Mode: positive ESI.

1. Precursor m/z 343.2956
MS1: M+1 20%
strong (>30%): 240.2319
medium (5-30%): 183.1742 [C12H23O+ loss of C7H16N2O2] 109.1014 [C8H13+] 95.0859 [C7H11+] 85.1017 [C6H13+] 71.0861 [C5H11+] 58.0658 [C3H8N+] 57.0706 [C4H9+]
weak (<5%): 106.1218 92.8755
Annotation: C19H38N2O3, seen as [M+H]+. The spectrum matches Lauramidopropyl betaine, CCCCCCCCCCCC(=O)NCCC[N+](C)(C)CC(=O)[O-] (MSI level 2). Branching and double-bond position are not determined by this spectrum. Observed at 523 s. Energy setting: 50.

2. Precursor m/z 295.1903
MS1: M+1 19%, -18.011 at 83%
strong (>30%): 247.9673 137.0597 [C8H9O2+ loss of C9H18O2]
medium (5-30%): 165.9949 151.9790 151.0748 133.1013 [C10H13+ loss of C7H14O4] 109.0650 [C7H9O+ loss of C10H18O3] 84.9601 81.0703 [C6H9+] 81.0340 [C5H5O+]
Annotation: Ion formula C17H27O4+; adduct and structure open. (p = 0.95). Observed at 533 s. Energy setting: 50.

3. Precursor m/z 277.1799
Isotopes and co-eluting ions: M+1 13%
strong (>30%): 137.0597 [C8H9O2+ loss of C9H16O] 81.0705 [C6H9+ loss of C11H16O3]
medium (5-30%): 230.8807 125.0597 [C7H9O2+ loss of C10H16O] 111.0443 [C6H7O2+ loss of C11H18O] 109.0651 [C7H9O+ loss of C10H16O2] 84.9602
weak (<5%): 93.0702 [C7H9+ loss of C10H16O3] 79.0548 [C6H7+ loss of C11H18O3] 67.0548 [C5H7+]
Annotation: Ion formula C17H25O3+; adduct and structure open. (p = 1.00). Observed at 533 s. Energy setting: 50.

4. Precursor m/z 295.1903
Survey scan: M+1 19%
strong (>30%): 247.9673 219.1171 175.1115 [C12H15O+ loss of C5H12O3] 165.0543 [C9H9O3+ loss of C8H18O] 137.0595 [C8H9O2+ loss of C9H18O2] 101.0236 [C4H5O3+ loss of C13H22O] 85.0289 [C4H5O2+] 84.9601 73.0289 [C3H5O2+] 57.0706 [C4H9+]
Annotation: Ion formula C17H27O4+; adduct and structure open. (p = 0.99). Observed at 554 s. Energy setting: 50.

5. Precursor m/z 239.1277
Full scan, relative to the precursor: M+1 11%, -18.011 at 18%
strong (>30%): 221.1167 193.1225 [C12H17O2+ loss of CH2O2] 165.0546 [C9H9O3+ loss of C4H10O] 137.0597 [C8H9O2+ loss of C5H10O2] 57.0706 [C4H9+ loss of C9H10O4]
medium (5-30%): 175.1118 [C12H15O+ loss of CH2O2 + H2O] 151.1116 [C10H15O+ loss of C3H4O3] 125.0598 [C7H9O2+ loss of C6H10O2] 83.0860 [C6H11+ loss of C7H8O4] 55.0185 [C3H3O+ loss of C10H16O3]
Annotation: C13H19O4+; most likely C13H18O4 as [M+H]+. No structure assigned. (p = 0.94). Observed at 572 s. Energy setting: 50.

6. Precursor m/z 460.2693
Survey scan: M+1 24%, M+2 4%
strong (>30%): 119.0858 [C9H11+]
medium (5-30%): 220.1182 [C9H18NO5+] 135.0806 [C9H11O+] 107.0859 [C8H11+] 91.0546 [C7H7+] 80.9485 69.0341 [C4H5O+]
weak (<5%): 264.9843 129.0547 83.0497 [C5H7O+]
Annotation: Level 4: C26H38NO6+. Observed at 575 s. Energy setting: 50.

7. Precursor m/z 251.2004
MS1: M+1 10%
strong (>30%): 241.9875 218.8214 218.8082 155.1067 [C9H15O2+ loss of C7H12] 95.0860 [C7H11+ loss of C9H16O2] 93.0702 [C7H9+ loss of C9H18O2] 85.1016 [C6H13+ loss of C10H14O2] 81.0704 [C6H9+ loss of C10H18O2] 80.9484 67.0548 [C5H7+ loss of C11H20O2]
Annotation: Ion formula C16H27O2+; adduct and structure open. (p = 1.00). Observed at 607 s. Energy setting: 50.
Structure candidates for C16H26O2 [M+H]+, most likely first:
  Sclareolide, CC1(C)CCCC2(C)C1CCC1(C)OC(=O)CC12 0.13
  methyl farnesoate, COC(=O)C=C(C)CCC=C(C)CCC=C(C)C 0.05
  none of these 0.82

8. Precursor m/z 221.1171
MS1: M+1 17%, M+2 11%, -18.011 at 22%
strong (>30%): 147.0440 [C9H7O2+ loss of C4H10O] 57.0706 [C4H9+ loss of C9H8O3]
medium (5-30%): 119.0493 [C8H7O+ loss of C5H10O2]
weak (<5%): 203.1063 194.1463 190.9696 172.9590 165.0544 91.0019 89.8840
Annotation: C13H17O3+; most likely C13H16O3 as [M+H]+. No structure assigned. Likely class: Cinnamic acids and derivatives. (p = 0.98). Observed at 615 s. Energy setting: 50.
Structure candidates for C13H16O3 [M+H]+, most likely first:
  3-(3-tert-butyl-4-hydroxyphenyl)prop-2-enoic acid, CC(C)(C)c1cc(C=CC(=O)O)ccc1O 0.47
  3-(4-butoxyphenyl)prop-2-enoic acid, CCCCOc1ccc(C=CC(=O)O)cc1 0.06
  3-(5-tert-butyl-2-hydroxyphenyl)prop-2-enoic acid, CC(C)(C)c1ccc(O)c(C=CC(=O)O)c1 0.05
  3-[4-(2-methylpropoxy)phenyl]prop-2-enoic acid, CC(C)COc1ccc(C=CC(=O)O)cc1 0.04
  none of these 0.38

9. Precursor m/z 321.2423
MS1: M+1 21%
strong (>30%): 151.1117 [C10H15O+ loss of C10H18O2]
medium (5-30%): 179.1426 [C12H19O+ loss of C8H14O2] 123.0807 [C8H11O+ loss of C12H22O2] 109.0650 [C7H9O+] 95.0858 [C7H11+]
weak (<5%): 128.0116 122.0726 107.0858 [C8H11+] 93.0704 81.0704 [C6H9+]
Annotation: Ion formula C20H33O3+; adduct and structure open. (p = 0.99). Observed at 630 s. Energy setting: 50.

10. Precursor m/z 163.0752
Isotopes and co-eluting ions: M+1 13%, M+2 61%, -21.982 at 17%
strong (>30%): 105.0338 [C7H5O+ loss of C3H6O]
medium (5-30%): 163.0752 [C10H11O2+ precursor] 122.0195
weak (<5%): 139.9855 121.9580 116.9664 107.0857 95.0496 80.9213 53.0394
Annotation: Ion formula C10H11O2+; adduct and structure open. (p = 1.00). Observed at 636 s. Energy setting: 50.
Structure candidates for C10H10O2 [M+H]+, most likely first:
  Allyl benzoate, C=CCOC(=O)c1ccccc1 0.48
  Benzoylacetone, CC(=O)CC(=O)c1ccccc1 0.17
  none of these 0.35

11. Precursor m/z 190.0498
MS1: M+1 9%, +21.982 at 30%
strong (>30%): 149.0234 [C8H5O3+ loss of C2H3N]
medium (5-30%): 121.0286 [C7H5O2+ loss of C3H3NO]
weak (<5%): 107.9064 107.0607 68.0254 65.0393 57.9300 53.9414
Annotation: Ion formula C10H8NO3+; adduct and structure open. (p = 0.99). Observed at 658 s. Energy setting: 50.

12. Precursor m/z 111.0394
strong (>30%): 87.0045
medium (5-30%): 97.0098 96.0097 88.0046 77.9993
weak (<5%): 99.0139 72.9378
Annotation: Not annotated. Observed at 675 s. Energy setting: 50.

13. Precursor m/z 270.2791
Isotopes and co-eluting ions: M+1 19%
strong (>30%): 71.0862 [C5H11+ loss of C12H25NO] 57.0706 [C4H9+]
medium (5-30%): 220.1004 158.1538 [C9H20NO+ loss of C8H16]
weak (<5%): 270.2788 [C17H36NO+ precursor] 72.0614 71.9063 69.0705 59.9747 53.0030
Annotation: C17H36NO+; most likely C17H35NO as [M+H]+. No structure assigned. (p = 0.95). Observed at 701 s. Energy setting: 50.
Structure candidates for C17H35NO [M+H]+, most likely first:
  N,N-bis(2-ethylhexyl)formamide, CCCCC(CC)CN(C=O)CC(CC)CCCC 0.28
  N,N-dioctylformamide, CCCCCCCCN(C=O)CCCCCCCC 0.06
  N-octylnonanamide, CCCCCCCCNC(=O)CCCCCCCC 0.04
  none of these 0.62

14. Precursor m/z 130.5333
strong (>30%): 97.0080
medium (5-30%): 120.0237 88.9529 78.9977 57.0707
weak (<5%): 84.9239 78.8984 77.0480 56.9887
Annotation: Unknown. Observed at 714 s. Energy setting: 50.

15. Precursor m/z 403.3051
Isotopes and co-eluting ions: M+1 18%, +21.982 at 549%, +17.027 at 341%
strong (>30%): 221.0932 171.1378 [C10H19O2+] 57.0706 [C4H9+]
medium (5-30%): 206.7789 82.0509 80.9484 73.0290 [C3H5O2+] 69.1004 69.0692 [C5H9+]
Annotation: Ion formula C22H43O6+; adduct and structure open. (p = 1.00). Observed at 714 s. Energy setting: 50.
Structure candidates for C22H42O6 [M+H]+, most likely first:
  Triethylene glycol bis(2-ethylhexanoate), CCCCC(CC)C(=O)OCCOCCOCCOC(=O)C(CC)CCCC 0.44
  CCCCC(CC)C(=O)OC(C)OCCOC(C)OC(=O)C(CC)CCCC 0.03
  Span 40, CCCCCCCCCCCCCCCC(=O)OCC(O)C1OCC(O)C1O 0.03
  CCCC(CCC)C(=O)OCCOCCOCCOC(=O)C(CCC)CCC (in silico) 0.03
  none of these 0.47

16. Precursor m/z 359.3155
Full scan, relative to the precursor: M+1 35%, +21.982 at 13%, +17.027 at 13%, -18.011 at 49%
strong (>30%): 95.0859 [C7H11+] 85.1017 [C6H13+] 81.0704 [C6H9+] 80.9483 71.0862 [C5H11+] 57.0706 [C4H9+]
medium (5-30%): 262.7290 180.7912 109.1016 [C8H13+] 67.0549 [C5H7+]
Annotation: [M+H]+ of MG 18:0, C21H42O4. (p = 0.92). Observed at 728 s. Energy setting: 50.

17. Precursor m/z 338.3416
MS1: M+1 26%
strong (>30%): 219.0005 97.1016 [C7H13+] 95.0859 [C7H11+] 83.0861 [C6H11+] 81.0704 [C6H9+] 71.0862 [C5H11+] 69.0705 [C5H9+] 57.0706 [C4H9+] 55.0549 [C4H7+]
medium (5-30%): 93.0702 [C7H9+]
Annotation: C22H44NO+; most likely C22H43NO as [M+H]+. No structure assigned. Likely class: Fatty Acyls. (p = 0.95). Observed at 764 s. Energy setting: 50.

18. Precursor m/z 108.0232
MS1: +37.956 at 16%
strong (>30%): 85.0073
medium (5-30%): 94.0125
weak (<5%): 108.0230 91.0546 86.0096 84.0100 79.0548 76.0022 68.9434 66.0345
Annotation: Unassigned. Observed at 775 s. Energy setting: 50.

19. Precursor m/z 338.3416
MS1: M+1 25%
strong (>30%): 97.1016 [C7H13+] 95.0860 [C7H11+] 83.0861 [C6H11+] 81.0704 [C6H9+] 71.0862 [C5H11+] 69.0706 [C5H9+] 57.0706 [C4H9+] 55.0550 [C4H7+]
medium (5-30%): 121.1014 [C9H13+] 85.1016 [C6H13+]
Annotation: C22H44NO+; most likely C22H43NO as [M+H]+. No structure assigned. (p = 0.96). Observed at 784 s. Energy setting: 50.

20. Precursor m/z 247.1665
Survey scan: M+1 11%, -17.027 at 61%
strong (>30%): 124.0871 [C6H10N3+ loss of C6H9N3]
medium (5-30%): 228.2320 148.0868 [C8H10N3+ loss of C4H9N3] 106.0865 88.0762 83.0610 [C4H7N2+ loss of C8H12N4] 70.0658 [C4H8N+ loss of C8H11N5] 57.0706 [C4H9+ loss of C8H10N6]
weak (<5%): 107.0608 [C6H7N2+ loss of C6H12N4] 102.0918
Annotation: Ion formula C12H19N6+; adduct and structure open. (p = 0.97). Observed at 793 s. Energy setting: 50.

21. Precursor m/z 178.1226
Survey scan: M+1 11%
strong (>30%): 149.0232 119.0493 [C8H7O+ loss of C3H9N] 91.0547 [C7H7+ loss of C4H9NO] 58.0659 [C3H8N+ loss of C8H8O]
medium (5-30%): 178.1223 [C11H16NO+ precursor] 121.0284 88.0219 76.9284 59.0736
weak (<5%): 153.9365
Annotation: Ion formula C11H16NO+; adduct and structure open. (p = 1.00). Observed at 803 s. Energy setting: 50.
Structure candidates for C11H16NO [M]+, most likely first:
  (3-formylphenyl)methyl-trimethylazanium, C[N+](C)(C)Cc1cccc(C=O)c1 0.17
  (2-formylphenyl)methyl-trimethylazanium, C[N+](C)(C)Cc1ccccc1C=O 0.17
  trimethyl(phenacyl)azanium, C[N+](C)(C)CC(=O)c1ccccc1 0.16
  (4-formylphenyl)methyl-trimethylazanium, C[N+](C)(C)Cc1ccc(C=O)cc1 0.04
  none of these 0.46

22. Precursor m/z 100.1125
strong (>30%): 100.1125 [C6H14N+ precursor] 83.0861 [C6H11+ loss of NH3] 69.0341 58.0295 55.0550 [C4H7+ loss of C2H7N]
medium (5-30%): 82.0656
Annotation: Level 2: Cyclohexylamine | C6H13N | [M+H]+ | C1CCCCC1N. Observed at 866 s. Energy setting: 50.

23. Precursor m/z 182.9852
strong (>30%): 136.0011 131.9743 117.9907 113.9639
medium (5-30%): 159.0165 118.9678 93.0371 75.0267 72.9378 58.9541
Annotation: Unknown. Observed at 868 s. Energy setting: 50.

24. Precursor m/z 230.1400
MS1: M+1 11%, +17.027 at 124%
strong (>30%): 230.1399 [C12H16N5+ precursor] 148.0870 [C8H10N3+ loss of C4H6N2] 124.0871 [C6H10N3+ loss of C6H6N2]
medium (5-30%): 189.1135 [C10H13N4+ loss of C2H3N] 172.0865 149.0822 [C7H9N4+ loss of C5H7N] 146.0838 107.0605 [C6H7N2+ loss of C6H9N3] 95.0497 82.0657 [C5H8N+ loss of C7H8N4]
Annotation: Ion formula C12H16N5+; adduct and structure open. (p = 1.00). Observed at 871 s. Energy setting: 50.

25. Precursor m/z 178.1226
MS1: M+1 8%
strong (>30%): 178.1225 [C11H16NO+ precursor] 149.0232 119.0493 [C8H7O+ loss of C3H9N] 91.0547 [C7H7+ loss of C4H9NO] 58.0659 [C3H8N+ loss of C8H8O]
medium (5-30%): 121.0286 88.0221
weak (<5%): 153.9369 150.0267 59.0737
Annotation: Ion formula C11H16NO+; adduct and structure open. (p = 1.00). Observed at 873 s. Energy setting: 50.
Structure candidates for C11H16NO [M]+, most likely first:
  (3-formylphenyl)methyl-trimethylazanium, C[N+](C)(C)Cc1cccc(C=O)c1 0.20
  (2-formylphenyl)methyl-trimethylazanium, C[N+](C)(C)Cc1ccccc1C=O 0.20
  trimethyl(phenacyl)azanium, C[N+](C)(C)CC(=O)c1ccccc1 0.16
  (4-formylphenyl)methyl-trimethylazanium, C[N+](C)(C)Cc1ccc(C=O)cc1 0.04
  none of these 0.40

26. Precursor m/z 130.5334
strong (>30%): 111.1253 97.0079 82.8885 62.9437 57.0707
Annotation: Unknown. Observed at 903 s. Energy setting: 50.

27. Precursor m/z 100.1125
strong (>30%): 100.1125 [C6H14N+ precursor] 83.0861 [C6H11+ loss of NH3] 58.0295 55.0550 [C4H7+ loss of C2H7N]
medium (5-30%): 82.0657 69.0342
Annotation: Cyclohexylamine, C6H13N, [M+H]+, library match (level 2). SMILES NC1CCCCC1. Observed at 907 s. Energy setting: 50.

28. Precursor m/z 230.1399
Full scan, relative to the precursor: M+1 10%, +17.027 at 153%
strong (>30%): 230.1397 [C12H16N5+ precursor] 218.7534 148.0869 [C8H10N3+ loss of C4H6N2] 124.0870 [C6H10N3+ loss of C6H6N2]
medium (5-30%): 149.0823 [C7H9N4+ loss of C5H7N] 107.0606 [C6H7N2+ loss of C6H9N3] 82.0657 [C5H8N+ loss of C7H8N4]
weak (<5%): 220.9823 189.1131 [C10H13N4+ loss of C2H3N] 70.0494
Annotation: Ion formula C12H16N5+; adduct and structure open. (p = 0.94). Observed at 908 s. Energy setting: 50.

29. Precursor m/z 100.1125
strong (>30%): 100.1125 [C6H14N+ precursor] 83.0861 [C6H11+ loss of NH3] 58.0295 55.0550 [C4H7+ loss of C2H7N]
medium (5-30%): 82.0656 72.0814 [C4H10N+ loss of C2H4] 69.0342
Annotation: Ion formula C6H14N+; adduct and structure open. (p = 1.00). Observed at 935 s. Energy setting: 50.

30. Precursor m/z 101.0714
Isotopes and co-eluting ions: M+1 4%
strong (>30%): 59.0611 [C2H7N2+ loss of C2H2O]
medium (5-30%): 101.0711 [C4H9N2O+ precursor] 83.0861 69.0342 60.0452 [C2H6NO+ loss of C2H3N] 58.0294 [C2H4NO+ loss of C2H5N] 55.0550
weak (<5%): 98.0605 82.0657
Annotation: C4H9N2O+; most likely C4H8N2O as [M+H]+. No structure assigned. Likely class: Carboxylic acids and derivatives. (p = 0.90). Observed at 940 s. Energy setting: 50.
Structure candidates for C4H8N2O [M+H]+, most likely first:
  CC(=O)N(C)C=N (in silico) 0.20
  none of these 0.80

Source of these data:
Acquired on: Thermo Q Exactive HF hybrid Orbitrap
Study design: Particulate metabolites were measured in surface seawater near the Hawaiian coast during a volcanic eruption. Stations differ in impact from lava-driven upwelling, with one station inside a phytoplankton bloom and another oligotrophic. The study asks how community metabolism differs between them.
This injection: run type: pooled QC; material: Phytoplankton
Project: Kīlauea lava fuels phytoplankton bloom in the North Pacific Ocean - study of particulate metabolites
